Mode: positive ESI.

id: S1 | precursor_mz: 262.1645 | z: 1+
59.0492 / 7% C3H7O+
60.0806 / 10% C3H10N+
85.0282 / 100% C4H5O2+ (C8H19NO3 lost)
103.0391 / 6% C4H7O3+ (C8H17NO2 lost)
145.0498 / 6% C6H9O4+ (C6H15NO lost)
203.0919 / 5% C9H15O5+ (C3H9N lost)
262.1648 / 26% C12H24NO5+ (precursor)
Interpretation: [M+H]+ of CAR 5:0;O, C12H23NO5 (rule-based lipid annotation). tR 4.8 min. CE 50.

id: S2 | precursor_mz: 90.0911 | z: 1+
44.0494 / 100% C2H6N+ (C2H6O lost)
72.0805 / 52% C4H10N+ (H2O lost)
90.0913 / 60% C4H12NO+ (precursor)
Interpretation: Likely formula C4H11NO ([M+H]+, ion C4H12NO+). Class: Organonitrogen compounds. tR 4.8 min. CE 50.
Candidates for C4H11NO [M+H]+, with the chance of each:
- 2-(ethylamino)ethanol, CCNCCO 27%
- Dimethylethanolamine, CN(C)CCO 25%
- 3-(methylamino)propan-1-ol, CNCCCO 5%
- not listed 43%

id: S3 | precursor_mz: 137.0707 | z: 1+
52.9738 / 4%
61.9319 / 3%
92.0492 / 4% C6H6N+ (CH3NO lost)
94.0649 / 18% C6H8N+ (HNCO lost)
109.0746 / 10%
110.0600 / 4% C6H8NO+ (HCN lost)
137.0710 / 100% C7H9N2O+ (precursor)
Interpretation: Ion formula C7H9N2O+; adduct and structure open. tR 4.8 min. CE 50.

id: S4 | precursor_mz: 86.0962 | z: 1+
41.0385 / 20% C3H5+ (C2H7N lost)
42.0339 / 10% C2H4N+ (C3H8 lost)
43.0542 / 30% C3H7+ (C2H5N lost)
44.0494 / 100% C2H6N+ (C3H6 lost)
76.8801 / 5%
81.0964 / 4%
86.0963 / 91% C5H12N+ (precursor)
Interpretation: Ion formula C5H12N+; adduct and structure open. Possibly formed in the source. tR 4.8 min. CE 50.

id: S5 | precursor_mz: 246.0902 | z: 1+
58.0654 / 11% C3H8N+ (C6H8N2O3S lost)
59.0730 / 11%
60.0807 / 100% C3H10N+ (C6H6N2O3S lost)
82.0288 / 84% C4H4NO+ (C5H12N2O2S lost)
84.0439 / 13% C4H6NO+ (C5H10N2O2S lost)
98.0061 / 14% C4H4NS+ (C5H12N2O3 lost)
114.0661 / 14% C4H8N3O+ (C5H8O2S lost)
126.0015 / 16% C5H4NOS+ (C4H12N2O2 lost)
128.0346 / 26% C5H6NO3+ (C4H10N2S lost)
141.0114 / 14% C5H5N2OS+ (C4H11NO2 lost)
143.0279 / 43% C5H7N2OS+ (C4H9NO2 lost)
169.0067 / 32% C6H5N2O2S+ (C3H11NO lost)
187.0169 / 62% C6H7N2O3S+ (C3H9N lost)
220.0479 / 11%
246.0910 / 63% C9H16N3O3S+ (precursor)
Interpretation: Ion formula C9H16N3O3S+; adduct and structure open. Class: Carboxylic acids and derivatives. tR 4.8 min. CE 50.
Candidates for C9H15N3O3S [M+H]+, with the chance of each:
- C[N+](C)(C)C(CC1NC(=S)NC1=O)C(=O)[O-] (in silico) 8%
- C[N+](C)(C)C(C(=O)[O-])C(O)c1c[nH]c(=S)[nH]1 6%
- not listed 86%

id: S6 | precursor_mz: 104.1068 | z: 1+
45.0335 / 7% C2H5O+ (C3H9N lost)
58.0650 / 7% C3H8N+ dimethyliminium
60.0806 / 23% C3H10N+ protonated trimethylamine
104.1068 / 100% C5H14NO+ (precursor)
Interpretation: C5H14NO, seen as [M]+; assigned to Choline, C[N+](C)(C)CCO. Class: Organonitrogen compounds. tR 4.8 min. CE 50.
Candidates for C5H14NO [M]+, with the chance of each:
- Choline, C[N+](C)(C)CCO 95%
- not listed 5%

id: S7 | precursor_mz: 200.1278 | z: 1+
95.0493 / 14% C6H7O+ (C4H11NO2 lost)
140.1076 / 19% C8H14NO+ (C2H4O2 lost)
182.1180 / 23% C10H16NO2+ (H2O lost)
200.1278 / 100% C10H18NO3+ (precursor)
Interpretation: Ion formula C10H18NO3+; adduct and structure open. tR 4.8 min. CE 50.

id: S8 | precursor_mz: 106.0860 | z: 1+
40.9386 / 6%
52.9607 / 6%
58.0650 / 96% C3H8N+ (CH4O2 lost)
79.0114 / 7%
88.0759 / 10% C4H10NO+ (H2O lost)
89.0834 / 11%
106.0861 / 100% C4H12NO2+ (precursor)
Interpretation: Likely formula C4H11NO2 ([M+H]+, ion C4H12NO2+). tR 4.8 min. CE 50.
Candidates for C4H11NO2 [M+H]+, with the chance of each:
- 2-hydroxy-N,N-dimethylethanamine oxide, C[N+](C)([O-])CCO 49%
- not listed 51%

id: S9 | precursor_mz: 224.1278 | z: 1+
60.0806 / 46% C3H10N+ (C9H8O3 lost)
123.0442 / 100% C7H7O2+ (C5H11NO lost)
147.0436 / 46% C9H7O2+ (C3H11NO lost)
155.9753 / 50%
165.0548 / 44% C9H9O3+ (C3H9N lost)
Interpretation: Ion formula C12H18NO3+; adduct and structure open. tR 4.8 min. CE 50.

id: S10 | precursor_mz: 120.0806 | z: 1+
91.0540 / 3% C7H7+ (CH3N lost)
93.0697 / 6% C7H9+ (HCN lost)
102.0912 / 1%
103.0541 / 30% C8H7+ (NH3 lost)
120.0807 / 100% C8H10N+ (precursor)
Interpretation: Ion formula C8H10N+; adduct and structure open. Possibly formed in the source. tR 4.8 min. CE 50.

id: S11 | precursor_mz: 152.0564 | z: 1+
58.9221 / 2%
89.9348 / 2%
109.0509 / 2% C4H5N4+ (HNCO lost)
110.0347 / 20% C4H4N3O+ (CH2N2 lost)
128.0459 / 4%
134.0459 / 2% C5H4N5+ (H2O lost)
135.0299 / 24% C5H3N4O+ (NH3 lost)
137.0953 / 4%
152.0566 / 100% C5H6N5O+ (precursor)
Interpretation: Putatively guanine (C5H5N5O, [M+H]+): Nc1nc(O)c2[nH]cnc2n1. Class: Imidazopyrimidines. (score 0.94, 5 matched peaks). tR 4.8 min. CE 50.

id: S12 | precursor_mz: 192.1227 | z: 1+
45.0333 / 28% C2H5O+ (C6H13NO3 lost)
58.0651 / 11% C3H8N+ (C5H10O4 lost)
60.0808 / 29% C3H10N+ (C5H8O4 lost)
146.1177 / 15% C7H16NO2+ (CH2O2 lost)
152.0879 / 7%
164.8696 / 8%
192.1232 / 100% C8H18NO4+ (precursor)
Interpretation: Ion formula C8H18NO4+; adduct and structure open. tR 4.8 min. CE 50.

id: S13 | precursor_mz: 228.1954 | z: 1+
55.0544 / 45% C4H7+ (C9H19NO2 lost)
67.0542 / 72% C5H7+ (C8H19NO2 lost)
81.0696 / 52% C6H9+ (C7H17NO2 lost)
95.0856 / 100% C7H11+ (C6H15NO2 lost)
105.0305 / 37%
Interpretation: Ion formula C13H26NO2+; adduct and structure open. tR 4.8 min. CE 50.

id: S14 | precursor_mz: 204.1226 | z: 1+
60.0807 / 13% C3H10N+ (C6H8O4 lost)
85.0283 / 100% C4H5O2+ (C5H13NO2 lost)
145.0494 / 6% C6H9O4+ (C3H9N lost)
204.1228 / 17% C9H18NO4+ (precursor)
Interpretation: Ion formula C9H18NO4+; adduct and structure open. Class: Carboxylic acids and derivatives. tR 4.8 min. CE 50.

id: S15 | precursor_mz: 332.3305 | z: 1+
58.0650 / 39% C3H8N+
91.0541 / 100% C7H7+
240.2683 / 24% C16H34N+ (C7H8 lost)
332.3307 / 58% C23H42N+ (precursor)
Interpretation: Benzyl-dimethyl-tetradecylammonium, CCCCCCCCCCCCCC[N+](C)(C)Cc1ccccc1 or a close isomer (C23H42N, [M]+). Class: Benzene and substituted derivatives. tR 4.8 min. CE 50.
Candidates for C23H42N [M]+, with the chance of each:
- Benzyl-dimethyl-tetradecylammonium, CCCCCCCCCCCCCC[N+](C)(C)Cc1ccccc1 97%
- not listed 3%

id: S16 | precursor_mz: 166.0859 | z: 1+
103.0541 / 9% C8H7+ (CH5NO2 lost)
120.0807 / 100% C8H10N+ (CH2O2 lost)
Interpretation: Phenylalanine, C9H11NO2, [M+H]+, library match (level 2). SMILES NC(Cc1ccccc1)C(=O)O. Class: Organic acids and derivatives > Carboxylic acids and derivatives. tR 4.8 min. CE 50.

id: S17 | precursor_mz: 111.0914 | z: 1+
62.0621 / 3%
64.0583 / 3%
68.9843 / 3%
70.0651 / 21% C4H8N+ (C2H3N lost)
83.0602 / 6% C4H7N2+ (C2H4 lost)
111.0916 / 100% C6H11N2+ (precursor)
Interpretation: Ion formula C6H11N2+; adduct and structure open. tR 4.8 min. CE 50.

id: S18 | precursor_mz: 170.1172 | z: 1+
55.0543 / 100% C4H7+ (C5H9NO2 lost)
58.9638 / 53%
95.0841 / 65%
125.0965 / 63% C8H13O+ (CH3NO lost)
Interpretation: Ion formula C9H16NO2+; adduct and structure open. tR 4.8 min. CE 50.

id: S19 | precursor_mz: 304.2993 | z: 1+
58.0650 / 38% C3H8N+
91.0541 / 100% C7H7+
212.2372 / 23% C14H30N+ (C7H8 lost)
304.2996 / 75% C21H38N+ (precursor)
Interpretation: Ion formula C21H38N+; adduct and structure open. Class: Benzene and substituted derivatives. tR 4.8 min. CE 50.

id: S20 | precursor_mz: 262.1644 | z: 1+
59.0490 / 8% C3H7O+
60.0807 / 10% C3H10N+
85.0283 / 100% C4H5O2+ (C8H19NO3 lost)
103.0389 / 6% C4H7O3+ (C8H17NO2 lost)
145.0499 / 7% C6H9O4+ (C6H15NO lost)
262.1651 / 19% C12H24NO5+ (precursor)
Interpretation: [M+H]+ of CAR 5:0;O, C12H23NO5 (rule-based lipid annotation). tR 4.8 min. CE 50.

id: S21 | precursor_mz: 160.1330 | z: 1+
43.0181 / 4% C2H3O+ (C6H15NO lost)
55.0542 / 41% C4H7+ (C4H11NO2 lost)
57.0335 / 11% C3H5O+ (C5H13NO lost)
59.0492 / 9% C3H7O+ (C5H11NO lost)
60.0806 / 59% C3H10N+ (C5H8O2 lost)
73.0650 / 7% C4H9O+ (C4H9NO lost)
83.0493 / 8% C5H7O+ (C3H11NO lost)
101.0596 / 100% C5H9O2+ (C3H9N lost)
142.0872 / 4%
160.1332 / 82% C8H18NO2+ (precursor)
Interpretation: Ion formula C8H18NO2+; adduct and structure open. tR 4.8 min. CE 50.

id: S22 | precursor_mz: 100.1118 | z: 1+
47.9396 / 15%
55.0543 / 34% C4H7+ (C2H7N lost)
83.0858 / 32% C6H11+ (NH3 lost)
100.1118 / 100% C6H14N+ (precursor)
Interpretation: Ion formula C6H14N+; adduct and structure open. tR 4.8 min. CE 50.

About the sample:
Source: Homo sapiens (uninfected)
MS platform: Thermo Orbitrap Exploris 240
Time: 12 h
Dose: 41 µM
Health: uninfected
Material: red blood cells
This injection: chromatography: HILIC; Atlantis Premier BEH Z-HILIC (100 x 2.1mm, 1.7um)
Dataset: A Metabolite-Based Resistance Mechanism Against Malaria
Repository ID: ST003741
